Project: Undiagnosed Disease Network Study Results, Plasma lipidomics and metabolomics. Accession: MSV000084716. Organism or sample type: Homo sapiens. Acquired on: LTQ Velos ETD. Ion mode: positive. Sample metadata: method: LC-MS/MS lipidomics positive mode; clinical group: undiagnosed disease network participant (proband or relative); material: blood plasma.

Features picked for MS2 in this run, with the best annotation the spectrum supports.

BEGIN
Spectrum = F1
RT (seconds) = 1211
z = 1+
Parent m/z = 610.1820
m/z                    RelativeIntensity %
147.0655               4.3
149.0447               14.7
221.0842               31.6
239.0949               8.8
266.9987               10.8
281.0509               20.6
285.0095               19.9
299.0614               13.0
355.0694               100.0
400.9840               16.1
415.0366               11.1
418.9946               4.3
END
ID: Unassigned.

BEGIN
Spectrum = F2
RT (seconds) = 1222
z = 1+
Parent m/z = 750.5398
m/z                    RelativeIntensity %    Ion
91.0538                16.9                   C7H7+
93.0695                14.9                   C7H9+
95.0851                17.8                   C7H11+
105.0696               17.9                   C8H9+
107.0852               14.4                   C8H11+
119.0853               26.8                   C9H11+
121.1009               15.4                   C9H13+
129.0544               18.5                   C6H9O3+
133.1010               18.4                   C10H13+
203.1791               23.1                   C15H23+
292.2992               33.7                   C20H38N+
361.2730               100.0                  C23H37O3+
387.2885               24.7                   C25H39O3+
390.2762               45.3                   C20H41NO4P+
END
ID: Ion formula C43H77NO7P+; adduct and structure open. Class: Glycerophospholipids.

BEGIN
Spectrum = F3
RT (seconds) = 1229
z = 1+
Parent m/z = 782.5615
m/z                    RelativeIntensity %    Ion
146.9815               100.0                  C2H5NaO4P+
184.0729               43.2
467.2528               6.1                    C23H41NaO6P+
577.5179               57.0
599.4998               85.1
723.4930               32.0                   C39H73NaO8P+ (C3H9N lost)
782.5659               12.5                   C42H82NNaO8P+ (precursor)
END
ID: Lipid PC 34:1 (C42H82NO8P, [M+Na]+); chains and positions are not fixed.

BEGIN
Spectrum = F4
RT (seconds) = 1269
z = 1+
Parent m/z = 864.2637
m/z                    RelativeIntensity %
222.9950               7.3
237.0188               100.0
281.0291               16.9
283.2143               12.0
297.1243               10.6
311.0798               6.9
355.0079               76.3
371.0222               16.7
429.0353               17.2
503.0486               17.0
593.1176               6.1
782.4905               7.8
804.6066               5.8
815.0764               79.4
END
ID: No confident match or formula.

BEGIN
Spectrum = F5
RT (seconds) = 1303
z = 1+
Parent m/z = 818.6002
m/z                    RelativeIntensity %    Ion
146.9817               38.9                   C2H5NaO4P+
613.5555               23.4                   C41H73O3+
635.5371               65.3
759.5288               100.0                  C43H77NaO7P+ (C3H9N lost)
818.6033               7.5                    C46H86NNaO7P+ (precursor)
END
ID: Likely formula C46H86NO7P ([M+Na]+, ion C46H86NNaO7P+). Class: Glycerophospholipids.

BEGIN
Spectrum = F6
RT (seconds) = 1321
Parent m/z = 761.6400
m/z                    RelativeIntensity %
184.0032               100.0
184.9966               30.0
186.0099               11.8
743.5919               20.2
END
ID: Unknown.

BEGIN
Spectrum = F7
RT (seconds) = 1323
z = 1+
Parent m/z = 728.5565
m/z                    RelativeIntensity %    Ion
95.0852                5.9                    C7H11+
294.3152               13.2                   C20H40N+
337.2734               100.0                  C21H37O3+
392.2917               15.7                   C20H43NO4P+
END
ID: Ion formula C41H79NO7P+; adduct and structure open. Class: Glycerophospholipids.

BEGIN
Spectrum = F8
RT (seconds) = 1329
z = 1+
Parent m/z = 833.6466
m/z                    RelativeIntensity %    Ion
146.9816               10.6                   C2H5NaO4P+
650.5835               100.0
651.5887               11.8
774.5767               34.9                   C44H82NNaO6P+ (C3H9N lost)
775.5815               4.8
END
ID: Likely formula C47H91N2O6P ([M+Na]+, ion C47H91N2NaO6P+). Class: Sphingolipids.
